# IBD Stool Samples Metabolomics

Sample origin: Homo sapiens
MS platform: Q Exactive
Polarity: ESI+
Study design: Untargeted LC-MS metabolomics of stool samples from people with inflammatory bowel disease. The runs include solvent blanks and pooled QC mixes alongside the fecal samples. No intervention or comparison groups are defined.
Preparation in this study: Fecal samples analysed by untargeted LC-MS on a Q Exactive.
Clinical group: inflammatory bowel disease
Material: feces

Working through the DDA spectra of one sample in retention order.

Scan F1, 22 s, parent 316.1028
	mass:298.0922 ab:1000 label:C13H16NO7+ (H2O lost)
	mass:166.0501 ab:379 label:C8H8NO3+
	mass:280.0816 ab:198 label:C13H14NO6+ (2 H2O lost)
	mass:178.0501 ab:186 label:C9H8NO3+
	mass:299.0956 ab:172
	mass:208.0607 ab:138 label:C10H10NO4+
	mass:160.0394 ab:131
	mass:262.0711 ab:115 label:C13H12NO5+ (3 H2O lost)
	mass:190.0502 ab:104 label:C10H8NO3+
	mass:188.0346 ab:58
	mass:202.0504 ab:57 label:C11H8NO3+
	mass:244.0605 ab:49 label:C13H10NO4+ (H8O4 lost)
	mass:148.0396 ab:48 label:C8H6NO2+
	mass:164.0343 ab:43 label:C8H6NO3+
	mass:154.0501 ab:39 label:C7H8NO3+
	mass:167.0532 ab:38
	mass:174.0553 ab:34 label:C10H8NO2+
	mass:99.0442 ab:34 label:C5H7O2+
Assignment: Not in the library, but it fragments like a known compound (O=C(O)c1ccc(O)c(NCC(O)C(O)C(O)CO)c1) offset by +27.9949 = +CO. Formula C13H17NO8, [M+H]+. Treat the relationship as a lead only.

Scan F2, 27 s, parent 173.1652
	mass:86.0966 ab:1000 label:C5H12N+ (C4H9NO lost)
	mass:173.1652 ab:556 label:C9H21N2O+ (precursor)
	mass:156.1384 ab:450 label:C9H18NO+ (NH3 lost)
	mass:114.0916 ab:404 label:C6H12NO+ (C3H9N lost)
	mass:131.1182 ab:217 label:C6H15N2O+ (C3H6 lost)
	mass:103.1231 ab:78 label:C5H15N2+ (C4H6O lost)
	mass:100.0758 ab:74 label:C5H10NO+ (C4H11N lost)
	mass:72.0811 ab:72 label:C4H10N+
	mass:71.0495 ab:69 label:C4H7O+
	mass:87.0999 ab:58
	mass:157.1417 ab:47
	mass:115.0949 ab:30
Assignment: Likely formula C9H20N2O ([M+H]+, ion C9H21N2O+). Confidence 1.00.
Possible structures for C9H20N2O [M+H]+ (probability): N-(5-aminopentyl)butanamide, CCCC(=O)NCCCCCN (in silico): 0.10 | N-(5-aminopentyl)-2-methylpropanamide, CC(C)C(=O)NCCCCCN: 0.09 | not listed: 0.81

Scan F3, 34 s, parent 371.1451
	mass:282.0973 ab:1000 label:C13H16NO6+ (C3H7NO2 lost)
	mass:264.0868 ab:284 label:C13H14NO5+
	mass:120.0446 ab:215 label:C7H6NO+
	mass:283.1007 ab:158
	mass:265.0902 ab:49
	mass:371.1448 ab:36 label:C16H23N2O8+ (precursor)
	mass:192.0659 ab:33
Assignment: Likely formula C16H22N2O8 ([M+H]+, ion C16H23N2O8+). Confidence 0.99.
Possible structures for C16H22N2O8 [M+H]+ (probability): CC(NC(=O)c1ccc(NC2OC(CO)C(O)C(O)C2O)cc1)C(=O)O (in silico): 0.21 | not listed: 0.79

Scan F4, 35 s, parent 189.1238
	mass:86.0965 ab:1000 label:C5H12N+
	mass:143.1182 ab:614 label:C7H15N2O+ (CH2O2 lost)
	mass:132.1022 ab:600 label:C6H14NO2+ (C2H3NO lost)
	mass:120.0447 ab:511
	mass:75.0555 ab:111 label:C2H7N2O+
	mass:87.0998 ab:55
	mass:144.1213 ab:45
	mass:172.0395 ab:43
	mass:189.1236 ab:39 label:C8H17N2O3+ (precursor)
	mass:133.1056 ab:37
Assignment: Likely formula C8H16N2O3 ([M+H]+, ion C8H17N2O3+). Likely class: Carboxylic acids and derivatives. Confidence 0.95.
Possible structures for C8H16N2O3 [M+H]+ (probability): Gly-Ile, CCC(C)C(NC(=O)CN)C(=O)O: 0.15 | Gly-Leu, CC(C)CC(NC(=O)CN)C(=O)O: 0.12 | not listed: 0.73

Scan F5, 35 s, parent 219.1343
	mass:90.0550 ab:1000 label:C3H8NO2+
	mass:202.1079 ab:344 label:C9H16NO4+ (NH3 lost)
	mass:184.0972 ab:234 label:C9H14NO3+ (H2O + NH3 lost)
	mass:116.0344 ab:158 label:C4H6NO3+
	mass:124.0760 ab:116 label:C7H10NO+ (C2H9NO3 lost)
	mass:72.0447 ab:83 label:C3H6NO+
	mass:60.0449 ab:74 label:C2H6NO+
	mass:85.0649 ab:72 label:C5H9O+
	mass:132.1023 ab:70 label:C6H14NO2+ (C3H5NO2 lost)
	mass:103.0755 ab:69 label:C5H11O2+
	mass:86.0966 ab:65 label:C5H12N+
	mass:98.0237 ab:64 label:C4H4NO2+
	mass:142.0866 ab:62 label:C7H12NO2+ (C2H7NO2 lost)
	mass:173.1288 ab:41 label:C8H17N2O2+ (CH2O2 lost)
	mass:69.0703 ab:34
	mass:95.0492 ab:32
	mass:166.0865 ab:31
Assignment: Likely formula C9H18N2O4 ([M+H]+, ion C9H19N2O4+). Likely class: Carboxylic acids and derivatives. Confidence 0.96.
Possible structures for C9H18N2O4 [M+H]+ (probability): Pantothenamide, CC(C)(CO)C(O)C(=O)NCCC(N)=O: 0.47 | CC(C)(CN)C(O)C(=O)NCCC(=O)O: 0.04 | not listed: 0.49

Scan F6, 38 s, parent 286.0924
	mass:154.0500 ab:1000 label:C7H8NO3+
	mass:73.0287 ab:473 label:C3H5O2+
	mass:136.0397 ab:283 label:C7H6NO2+
	mass:268.0816 ab:260 label:C12H14NO6+ (H2O lost)
	mass:208.0608 ab:199 label:C10H10NO4+ (C2H6O3 lost)
	mass:178.0501 ab:149 label:C9H8NO3+
	mass:57.0340 ab:109 label:C3H5O+
	mass:86.0965 ab:105 label:C5H12N+
	mass:115.0392 ab:92 label:C5H7O3+
	mass:155.0534 ab:88
	mass:250.0708 ab:85 label:C12H12NO5+ (2 H2O lost)
	mass:286.0920 ab:79 label:C12H16NO7+ (precursor)
	mass:190.0503 ab:78 label:C10H8NO3+ (C2H8O4 lost)
	mass:196.0610 ab:77 label:C9H10NO4+ (C3H6O3 lost)
	mass:61.0289 ab:76 label:C2H5O2+
	mass:232.0606 ab:72 label:C12H10NO4+ (3 H2O lost)
	mass:72.0811 ab:65 label:C4H10N+
	mass:160.0394 ab:61 label:C9H6NO2+
Assignment: Likely formula C12H15NO7 ([M+H]+, ion C12H16NO7+). Likely class: Benzene and substituted derivatives. Confidence 0.99.
Possible structures for C12H15NO7 [M+H]+ (probability): O=C(O)c1ccc(O)c(NC2OCC(O)C(O)C2O)c1 (in silico): 0.12 | not listed: 0.88

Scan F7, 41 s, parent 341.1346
	mass:252.0868 ab:1000 label:C12H14NO5+ (C3H7NO2 lost)
	mass:120.0446 ab:369 label:C7H6NO+
	mass:253.0903 ab:133
	mass:182.0793 ab:39
Assignment: Likely formula C15H20N2O7 ([M+H]+, ion C15H21N2O7+). Likely class: Benzene and substituted derivatives. Confidence 0.97.
Possible structures for C15H20N2O7 [M+H]+ (probability): CC(NC(=O)c1ccc(NC2OCC(O)C(O)C2O)cc1)C(=O)O (in silico): 0.15 | O=C(O)CCNC(=O)c1ccc(NC2OCC(O)C(O)C2O)cc1 (in silico): 0.03 | not listed: 0.82

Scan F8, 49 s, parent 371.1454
	mass:282.0975 ab:1000 label:C13H16NO6+ (C3H7NO2 lost)
	mass:120.0447 ab:500 label:C7H6NO+
	mass:264.0867 ab:306 label:C13H14NO5+
	mass:355.0563 ab:208
	mass:283.1007 ab:149
	mass:121.0480 ab:114
	mass:84.0810 ab:71 label:C5H10N+
	mass:86.0966 ab:61 label:C5H12N+
	mass:144.0446 ab:49 label:C9H6NO+
	mass:116.0710 ab:37
	mass:110.0714 ab:37
	mass:209.0926 ab:36
	mass:212.0233 ab:35
	mass:337.0485 ab:33
	mass:331.0606 ab:32
	mass:367.0034 ab:32
Assignment: Likely formula C16H22N2O8 ([M+H]+, ion C16H23N2O8+). Confidence 0.96.
Possible structures for C16H22N2O8 [M+H]+ (probability): CC(NC(=O)c1ccc(NC2OC(CO)C(O)C(O)C2O)cc1)C(=O)O (in silico): 0.21 | not listed: 0.79

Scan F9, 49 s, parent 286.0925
	mass:154.0501 ab:1000 label:C7H8NO3+
	mass:73.0287 ab:550 label:C3H5O2+
	mass:184.0431 ab:395
	mass:136.0397 ab:266 label:C7H6NO2+
	mass:268.0816 ab:264 label:C12H14NO6+ (H2O lost)
	mass:208.0610 ab:145 label:C10H10NO4+ (C2H6O3 lost)
	mass:178.0504 ab:120 label:C9H8NO3+
	mass:115.0392 ab:111 label:C5H7O3+
	mass:160.0394 ab:106 label:C9H6NO2+
	mass:72.0810 ab:104 label:C4H10N+
	mass:286.0920 ab:104 label:C12H16NO7+ (precursor)
	mass:116.0708 ab:85 label:C5H10NO2+
	mass:70.0655 ab:84 label:C4H8N+
	mass:61.0289 ab:83 label:C2H5O2+
	mass:232.0607 ab:81 label:C12H10NO4+ (3 H2O lost)
	mass:143.1183 ab:79
	mass:85.0286 ab:62 label:C4H5O2+
	mass:250.0715 ab:61 label:C12H12NO5+ (2 H2O lost)
Assignment: Likely formula C12H15NO7 ([M+H]+, ion C12H16NO7+). Likely class: Benzene and substituted derivatives. Confidence 0.97.
Possible structures for C12H15NO7 [M+H]+ (probability): O=C(O)c1ccc(O)c(NC2OCC(O)C(O)C2O)c1 (in silico): 0.12 | not listed: 0.88

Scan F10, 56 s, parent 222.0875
	mass:134.0604 ab:1000 label:C8H8NO+ (C2H4N2O2 lost)
	mass:222.0874 ab:988 label:C10H12N3O3+ (precursor)
	mass:120.0447 ab:803 label:C7H6NO+
	mass:120.0811 ab:606 label:C8H10N+
	mass:204.0771 ab:436 label:C10H10N3O2+ (H2O lost)
	mass:166.0865 ab:386 label:C9H12NO2+ (CN2O lost)
	mass:177.1025 ab:151
	mass:135.0637 ab:94
	mass:177.0662 ab:61 label:C9H9N2O2+ (CH3NO lost)
	mass:205.0797 ab:50
	mass:121.0480 ab:48
	mass:155.9748 ab:47
	mass:200.9730 ab:40
	mass:206.0815 ab:34
	mass:177.9567 ab:33
	mass:113.9639 ab:31
Assignment: Tentative composition C10H12N3O3+. Confidence 0.57.

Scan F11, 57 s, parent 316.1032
	mass:154.0501 ab:1000 label:C7H8NO3+
	mass:86.0966 ab:678 label:C5H12N+
	mass:136.0398 ab:428 label:C7H6NO2+
	mass:298.0925 ab:407 label:C13H16NO7+ (H2O lost)
	mass:85.0286 ab:353 label:C4H5O2+
	mass:116.0710 ab:324 label:C5H10NO2+
	mass:132.1024 ab:311 label:C6H14NO2+
	mass:183.0518 ab:239
	mass:84.0811 ab:208 label:C5H10N+
	mass:178.0505 ab:206 label:C9H8NO3+
	mass:280.0822 ab:152 label:C13H14NO6+ (2 H2O lost)
	mass:70.0656 ab:142 label:C4H8N+
	mass:196.0616 ab:138 label:C9H10NO4+
	mass:129.1029 ab:136
	mass:166.0506 ab:133 label:C8H8NO3+
	mass:208.0608 ab:118 label:C10H10NO4+
	mass:141.0664 ab:112
	mass:127.0395 ab:106 label:C6H7O3+
Assignment: Likely formula C13H17NO8 ([M+H]+, ion C13H18NO8+). Confidence 0.94.
Possible structures for C13H17NO8 [M+H]+ (probability): O=C(O)c1cc(NC2OC(CO)C(O)C(O)C2O)ccc1O: 0.09 | O=C(O)c1ccc(NC2OC(CO)C(O)C(O)C2O)cc1O: 0.08 | O=C(O)c1ccc(O)c(NC2OC(CO)C(O)C(O)C2O)c1 (in silico): 0.05 | not listed: 0.78

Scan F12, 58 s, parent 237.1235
	mass:166.0865 ab:1000 label:C9H12NO2+ (C3H5NO lost)
	mass:120.0811 ab:822 label:C8H10N+
	mass:192.0660 ab:356 label:C10H10NO3+ (C2H7N lost)
	mass:142.0502 ab:167 label:C6H8NO3+ (C6H9N lost)
	mass:167.0897 ab:121
	mass:237.1228 ab:79 label:C12H17N2O3+ (precursor)
	mass:114.0551 ab:74 label:C5H8NO2+
	mass:121.0842 ab:69
	mass:149.0600 ab:61 label:C9H9O2+ (C3H8N2O lost)
	mass:191.1184 ab:59 label:C11H15N2O+ (CH2O2 lost)
	mass:175.1234 ab:55 label:C11H15N2+ (CH2O3 lost)
	mass:220.1336 ab:49
	mass:164.0705 ab:48 label:C9H10NO2+ (C3H7NO lost)
	mass:72.0811 ab:46 label:C4H10N+
	mass:148.0759 ab:45 label:C9H10NO+ (C3H7NO2 lost)
	mass:197.0677 ab:44
	mass:84.0445 ab:42 label:C4H6NO+
	mass:84.0810 ab:36
Assignment: Ion formula C12H17N2O3+; adduct and structure open. Likely class: Carboxylic acids and derivatives. Confidence 1.00.
Possible structures for C12H16N2O3 [M+H]+ (probability): Ala-phe, CC(N)C(=O)NC(Cc1ccccc1)C(=O)O: 0.29 | 2-(ethylcarbamoylamino)-3-phenylpropanoic acid, CCNC(=O)NC(Cc1ccccc1)C(=O)O: 0.08 | beta-Ala-Phe, NCCC(=O)NC(Cc1ccccc1)C(=O)O: 0.03 | not listed: 0.60

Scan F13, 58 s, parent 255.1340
	mass:134.0967 ab:1000 label:C9H12N+
	mass:160.0757 ab:523 label:C10H10NO+ (C2H9NO3 lost)
	mass:255.1341 ab:412 label:C12H19N2O4+ (precursor)
	mass:192.1024 ab:339 label:C11H14NO2+ (CH5NO2 lost)
	mass:84.0809 ab:333 label:C5H10N+
	mass:209.1288 ab:317 label:C11H17N2O2+ (CH2O2 lost)
	mass:197.1290 ab:294 label:C10H17N2O2+ (C2H2O2 lost)
	mass:120.0447 ab:274 label:C7H6NO+
	mass:191.1182 ab:234 label:C11H15N2O+ (CH2O2 + H2O lost)
	mass:148.1125 ab:134 label:C10H14N+
	mass:146.0969 ab:125 label:C10H12N+
	mass:192.0659 ab:106 label:C10H10NO3+ (C2H9NO lost)
	mass:174.0918 ab:101 label:C11H12NO+ (CH7NO3 lost)
	mass:175.1234 ab:98 label:C11H15N2+ (CH4O4 lost)
	mass:135.1002 ab:96
	mass:238.0531 ab:82
	mass:237.1236 ab:81 label:C12H17N2O3+ (H2O lost)
	mass:161.0791 ab:79
Assignment: Ion formula C12H19N2O4+; adduct and structure open. Confidence 0.99.

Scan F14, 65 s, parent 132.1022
	mass:86.0966 ab:1000 label:C5H12N+ (CH2O2 lost)
	mass:72.9374 ab:173
	mass:113.9639 ab:167
	mass:90.9478 ab:75
	mass:87.0999 ab:58
	mass:132.1023 ab:47 label:C6H14NO2+ (precursor)
	mass:122.0195 ab:40
	mass:69.0702 ab:36
	mass:90.9033 ab:33
	mass:114.0914 ab:32
	mass:125.0028 ab:31
	mass:87.0443 ab:30
Assignment: Likely formula C6H13NO2 ([M+H]+, ion C6H14NO2+). Likely class: Carboxylic acids and derivatives. Confidence 0.99.
Possible structures for C6H13NO2 [M+H]+ (probability): Leucine, CC(C)CC(N)C(=O)O: 0.29 | Isoleucine, CCC(C)C(N)C(=O)O: 0.12 | Norleucine, CCCCC(N)C(=O)O: 0.05 | not listed: 0.54

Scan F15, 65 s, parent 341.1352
	mass:252.0866 ab:1000 label:C12H14NO5+ (C3H7NO2 lost)
	mass:120.0447 ab:267 label:C7H6NO+
	mass:253.0900 ab:169
	mass:86.0966 ab:113 label:C5H12N+
	mass:234.0766 ab:94 label:C12H12NO4+
	mass:70.0655 ab:79 label:C4H8N+
	mass:110.0715 ab:75
	mass:235.0797 ab:69
	mass:211.1070 ab:54
	mass:116.0708 ab:49 label:C5H10NO2+
	mass:192.0658 ab:43 label:C10H10NO3+
	mass:84.0808 ab:38
	mass:186.9810 ab:34
	mass:63.0689 ab:32
	mass:73.0397 ab:31
Assignment: Likely formula C15H20N2O7 ([M+H]+, ion C15H21N2O7+). Likely class: Benzene and substituted derivatives. Confidence 0.93.
Possible structures for C15H20N2O7 [M+H]+ (probability): CC(NC(=O)c1ccc(NC2OCC(O)C(O)C2O)cc1)C(=O)O (in silico): 0.15 | O=C(O)CCNC(=O)c1ccc(NC2OCC(O)C(O)C2O)cc1 (in silico): 0.03 | not listed: 0.82

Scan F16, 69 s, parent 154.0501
	mass:154.0501 ab:1000 label:C7H8NO3+ (precursor)
	mass:136.0397 ab:411 label:C7H6NO2+ (H2O lost)
	mass:113.9639 ab:118
	mass:108.0446 ab:90 label:C6H6NO+ (CH2O2 lost)
	mass:72.9375 ab:45
	mass:131.9745 ab:32
	mass:137.0430 ab:27
	mass:109.0651 ab:20
	mass:136.0761 ab:18
	mass:80.0498 ab:18 label:C5H6N+ (C2H2O3 lost)
	mass:126.0553 ab:18 label:C6H8NO2+ (CO lost)
	mass:90.9477 ab:15
	mass:95.0493 ab:15
	mass:149.9616 ab:14
	mass:112.0759 ab:13
	mass:114.0553 ab:13
	mass:109.1015 ab:12
	mass:111.0443 ab:12
Assignment: Likely formula C7H7NO3 ([M+H]+, ion C7H8NO3+). Confidence 0.96.
Possible structures for C7H7NO3 [M+H]+ (probability): 5-Aminosalicylic acid, Nc1ccc(O)c(C(=O)O)c1: 0.32 | Iso-maleimycin, O=C1NC(=O)C2=C1CC(O)C2: 0.06 | 2-Amino-5-hydroxybenzoic acid, Nc1ccc(O)cc1C(=O)O: 0.06 | 3-Hydroxyanthranilic acid, Nc1c(O)cccc1C(=O)O: 0.06 | not listed: 0.50

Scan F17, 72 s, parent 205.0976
	mass:188.0710 ab:1000 label:C11H10NO2+ (NH3 lost)
	mass:146.0604 ab:683 label:C9H8NO+ (C2H5NO lost)
	mass:144.0811 ab:143 label:C10H10N+ (CH3NO2 lost)
	mass:189.0744 ab:127
	mass:125.0601 ab:68
	mass:205.0979 ab:63 label:C11H13N2O2+ (precursor)
	mass:147.0638 ab:63
	mass:132.0812 ab:48 label:C9H10N+ (C2H3NO2 lost)
	mass:129.0550 ab:48
	mass:118.0656 ab:47 label:C8H8N+ (C3H5NO2 lost)
	mass:159.0918 ab:46 label:C10H11N2+ (CH2O2 lost)
	mass:158.1540 ab:38
Assignment: [M+H]+ of C11H12N2O2. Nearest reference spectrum Tryptophan, NC(Cc1c[nH]c2ccccc12)C(=O)O; the fit is partial, so an isomer is as likely. The spectrum does not separate it from O=C(O)CNCc1c[nH]c2ccccc12.

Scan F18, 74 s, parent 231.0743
	mass:231.0742 ab:1000 label:C10H12N2NaO3+ (precursor)
	mass:72.0811 ab:743 label:C4H10N+
	mass:86.0966 ab:207
	mass:116.0708 ab:128 label:C5H10NO2+
	mass:117.0742 ab:105
	mass:87.0999 ab:52
	mass:55.0548 ab:47 label:C4H7+
	mass:132.1022 ab:45
	mass:73.0844 ab:30
	mass:120.0447 ab:29
	mass:74.0603 ab:29
	mass:70.0655 ab:28
	mass:100.0758 ab:23
Assignment: Ion formula C10H12N2NaO3+; adduct and structure open. This ion alone may not settle the call. Confidence 0.96.

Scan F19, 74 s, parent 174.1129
	mass:57.0704 ab:1000 label:C4H9+
	mass:90.0550 ab:841 label:C3H8NO2+ (C5H8O lost)
	mass:156.1021 ab:298 label:C8H14NO2+ (H2O lost)
	mass:86.0966 ab:180 label:C5H12N+ (C3H4O3 lost)
	mass:85.0650 ab:136 label:C5H9O+ (C3H7NO2 lost)
	mass:72.0447 ab:124 label:C3H6NO+
	mass:86.0061 ab:95
	mass:128.0168 ab:90
	mass:174.1128 ab:65 label:C8H16NO3+ (precursor)
	mass:125.0028 ab:54
	mass:132.0117 ab:48
	mass:58.0737 ab:47
	mass:114.0916 ab:41 label:C6H12NO+ (C2H4O2 lost)
	mass:100.1122 ab:31
Assignment: Ion formula C8H16NO3+; adduct and structure open. Likely class: Carboxylic acids and derivatives. Confidence 1.00.

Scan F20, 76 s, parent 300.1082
	mass:166.0502 ab:1000 label:C8H8NO3+
	mass:75.0444 ab:939 label:C3H7O2+
	mass:154.0501 ab:532 label:C7H8NO3+
	mass:85.0286 ab:306 label:C4H5O2+
	mass:86.0966 ab:275 label:C5H12N+
	mass:71.0495 ab:219 label:C4H7O+
	mass:116.0708 ab:184 label:C5H10NO2+
	mass:136.0400 ab:153 label:C7H6NO2+
	mass:129.0552 ab:136 label:C6H9O3+
	mass:254.0669 ab:131 label:C11H12NO6+ (C2H6O lost)
	mass:148.0400 ab:114 label:C8H6NO2+
	mass:282.0981 ab:105 label:C13H16NO6+ (H2O lost)
	mass:84.0812 ab:97 label:C5H10N+
	mass:57.0341 ab:97 label:C3H5O+
	mass:283.0714 ab:91
	mass:157.1342 ab:83
	mass:167.0533 ab:69
	mass:110.0607 ab:66 label:C6H8NO+
Assignment: Likely formula C13H17NO7 ([M+H]+, ion C13H18NO7+). Confidence 0.96.

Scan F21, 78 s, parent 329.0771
	mass:311.0664 ab:1000 label:C16H11N2O5+ (H2O lost)
	mass:329.0771 ab:319 label:C16H13N2O6+ (precursor)
	mass:293.0558 ab:238 label:C16H9N2O4+ (2 H2O lost)
	mass:312.0699 ab:193
	mass:294.0592 ab:46
Assignment: Likely formula C16H12N2O6 ([M+H]+, ion C16H13N2O6+). Confidence 0.94.
Possible structures for C16H12N2O6 [M+H]+ (probability): Actinocin, Cc1c2oc3c(C)ccc(C(=O)O)c3nc-2c(C(=O)O)c(N)c1=O: 0.16 | O=C(O)c1cccc(N=CC=Nc2cccc(C(=O)O)c2O)c1O: 0.10 | O=C(O)c1cc(N=CC=Nc2ccc(O)c(C(=O)O)c2)ccc1O: 0.05 | O=C(O)c1ccc(N=CC=Nc2ccc(C(=O)O)c(O)c2)cc1O: 0.04 | not listed: 0.65

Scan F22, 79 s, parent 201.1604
	mass:145.1339 ab:1000 label:C7H17N2O+ (*NCCCCCNC(C)=O)
	mass:86.0966 ab:753 label:C5H12N+
	mass:128.1073 ab:645 label:C7H14NO+ (C3H7NO lost)
	mass:201.1603 ab:307 label:C10H21N2O2+ (precursor)
	mass:142.1230 ab:274 label:C8H16NO+ (*CCCCCNC(=O)CC)
	mass:159.1494 ab:272 label:C8H19N2O+ (C2H2O lost)
	mass:146.1370 ab:87
	mass:131.9746 ab:74
	mass:129.1106 ab:67
	mass:72.0448 ab:45 label:C3H6NO+
	mass:132.9698 ab:41
	mass:87.0999 ab:41
	mass:159.9696 ab:35
	mass:115.9796 ab:33
Assignment: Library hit: CCC(=O)NCCCCCNC(C)=O; C10H20N2O2; [M+H]+.

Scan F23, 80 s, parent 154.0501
	mass:154.0501 ab:1000 label:C7H8NO3+ (precursor)
	mass:136.0398 ab:373 label:C7H6NO2+ (H2O lost)
	mass:113.9640 ab:169
	mass:108.0446 ab:93 label:C6H6NO+ (CH2O2 lost)
	mass:72.9374 ab:71
	mass:131.9746 ab:48
	mass:137.0429 ab:30
	mass:90.9478 ab:21
	mass:126.0552 ab:20 label:C6H8NO2+ (CO lost)
	mass:114.0552 ab:18
	mass:81.0701 ab:18
	mass:80.0497 ab:18 label:C5H6N+ (C2H2O3 lost)
	mass:136.0762 ab:17
	mass:112.0760 ab:17
	mass:149.9616 ab:17
	mass:109.0649 ab:17
	mass:67.0546 ab:15 label:C5H7+ (C2HNO3 lost)
	mass:57.0704 ab:15
Assignment: Likely formula C7H7NO3 ([M+H]+, ion C7H8NO3+). Likely class: Benzene and substituted derivatives. Confidence 0.96.
Possible structures for C7H7NO3 [M+H]+ (probability): 5-Aminosalicylic acid, Nc1ccc(O)c(C(=O)O)c1: 0.16 | Iso-maleimycin, O=C1NC(=O)C2=C1CC(O)C2: 0.06 | 2-Amino-5-hydroxybenzoic acid, Nc1ccc(O)cc1C(=O)O: 0.06 | 3-Hydroxyanthranilic acid, Nc1c(O)cccc1C(=O)O: 0.06 | not listed: 0.66

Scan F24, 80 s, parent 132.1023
	mass:86.0965 ab:1000 label:C5H12N+ (CH2O2 lost)
	mass:113.9639 ab:206
	mass:72.9374 ab:194
	mass:90.9477 ab:79
	mass:87.0999 ab:63
	mass:122.0195 ab:48
	mass:132.1022 ab:48 label:C6H14NO2+ (precursor)
	mass:69.0702 ab:41 label:C5H9+ (CH5NO2 lost)
	mass:90.9033 ab:40
	mass:125.0027 ab:36
	mass:72.0811 ab:35
	mass:114.0916 ab:34
	mass:87.0442 ab:33
Assignment: Likely formula C6H13NO2 ([M+H]+, ion C6H14NO2+). Likely class: Carboxylic acids and derivatives. Confidence 0.99.
Possible structures for C6H13NO2 [M+H]+ (probability): Leucine, CC(C)CC(N)C(=O)O: 0.29 | Isoleucine, CCC(C)C(N)C(=O)O: 0.12 | Norleucine, CCCCC(N)C(=O)O: 0.05 | not listed: 0.54

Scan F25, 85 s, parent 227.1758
	mass:100.1123 ab:1000 label:C6H14N+
	mass:116.0710 ab:486 label:C5H10NO2+
	mass:86.0966 ab:442 label:C5H12N+
	mass:227.1755 ab:396 label:C12H23N2O2+ (precursor)
	mass:209.1654 ab:255 label:C12H21N2O+ (H2O lost)
	mass:211.1083 ab:201
	mass:90.9767 ab:112
	mass:141.1026 ab:106 label:C7H13N2O+ (C5H10O lost)
	mass:69.0702 ab:96 label:C5H9+
	mass:70.0654 ab:83 label:C4H8N+
	mass:101.1157 ab:60
	mass:83.0491 ab:56 label:C5H7O+
	mass:156.0773 ab:55
	mass:71.0495 ab:53 label:C4H7O+
	mass:113.9639 ab:53
	mass:181.0862 ab:50
	mass:167.1075 ab:50 label:C10H15O2+ (C2H8N2 lost)
	mass:55.0547 ab:49 label:C4H7+
Assignment: Ion formula C12H23N2O2+; adduct and structure open. Confidence 0.94.

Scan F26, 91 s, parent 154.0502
	mass:154.0501 ab:1000 label:C7H8NO3+ (precursor)
	mass:136.0397 ab:342 label:C7H6NO2+ (H2O lost)
	mass:113.9639 ab:203
	mass:108.0446 ab:94 label:C6H6NO+ (CH2O2 lost)
	mass:72.9374 ab:77
	mass:131.9746 ab:63
	mass:137.0430 ab:34
	mass:90.9478 ab:27
	mass:126.0553 ab:26 label:C6H8NO2+ (CO lost)
	mass:81.0701 ab:24
	mass:109.0651 ab:23
	mass:114.0551 ab:22
	mass:149.9617 ab:22
	mass:112.0759 ab:20
	mass:110.0603 ab:19 label:C6H8NO+ (CO2 lost)
	mass:51.9405 ab:18
	mass:131.9512 ab:18
	mass:95.0492 ab:17 label:C6H7O+ (CHNO2 lost)
Assignment: Likely formula C7H7NO3 ([M+H]+, ion C7H8NO3+). Likely class: Benzene and substituted derivatives. Confidence 0.96.
Possible structures for C7H7NO3 [M+H]+ (probability): 5-Aminosalicylic acid, Nc1ccc(O)c(C(=O)O)c1: 0.16 | Iso-maleimycin, O=C1NC(=O)C2=C1CC(O)C2: 0.06 | 2-Amino-5-hydroxybenzoic acid, Nc1ccc(O)cc1C(=O)O: 0.06 | 3-Hydroxyanthranilic acid, Nc1c(O)cccc1C(=O)O: 0.06 | not listed: 0.66

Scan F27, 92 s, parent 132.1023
	mass:86.0966 ab:1000 label:C5H12N+ (CH2O2 lost)
	mass:72.9375 ab:268
	mass:113.9639 ab:219
	mass:90.9477 ab:105
	mass:122.0195 ab:81
	mass:132.1022 ab:62 label:C6H14NO2+ (precursor)
	mass:69.0702 ab:51 label:C5H9+ (CH5NO2 lost)
	mass:87.0999 ab:50
	mass:106.9920 ab:43
	mass:90.9032 ab:42
	mass:114.0917 ab:38
	mass:87.0442 ab:35
	mass:125.0029 ab:35
	mass:72.0811 ab:33
Assignment: Likely formula C6H13NO2 ([M+H]+, ion C6H14NO2+). Confidence 0.99.
Possible structures for C6H13NO2 [M+H]+ (probability): Leucine, CC(C)CC(N)C(=O)O: 0.29 | Isoleucine, CCC(C)C(N)C(=O)O: 0.12 | Norleucine, CCCCC(N)C(=O)O: 0.05 | not listed: 0.54

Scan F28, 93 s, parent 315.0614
	mass:297.0508 ab:1000 label:C15H9N2O5+ (H2O lost)
	mass:86.0960 ab:282
	mass:315.0614 ab:273 label:C15H11N2O6+ (precursor)
	mass:279.0401 ab:250
	mass:298.0544 ab:169
	mass:199.1811 ab:94
	mass:116.0708 ab:80
	mass:227.1757 ab:51
	mass:173.1286 ab:46
	mass:280.0434 ab:44
Assignment: Likely formula C15H10N2O6 ([M+H]+, ion C15H11N2O6+). Confidence 0.97.

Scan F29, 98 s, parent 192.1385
	mass:192.1387 ab:1000 label:C12H18NO+ (precursor)
	mass:119.0495 ab:996 label:C8H7O+ (C4H11N lost)
	mass:170.9734 ab:251
	mass:135.0444 ab:227
	mass:128.0197 ab:158
	mass:174.9532 ab:157
	mass:149.0600 ab:135
	mass:152.0706 ab:105
	mass:105.0700 ab:100 label:C8H9+ (C4H9NO lost)
	mass:175.0756 ab:88
	mass:148.0760 ab:83 label:C9H10NO+ (C3H8 lost)
	mass:109.0650 ab:82 label:C7H9O+ (C5H9N lost)
	mass:141.9706 ab:81
	mass:58.0657 ab:80 label:C3H8N+
	mass:120.0528 ab:80
	mass:147.0808 ab:79 label:C10H11O+ (C2H7N lost)
	mass:175.0393 ab:69
	mass:97.1273 ab:66
Assignment: Ion formula C12H18NO+; adduct and structure open. Likely class: Benzene and substituted derivatives. Confidence 0.99.
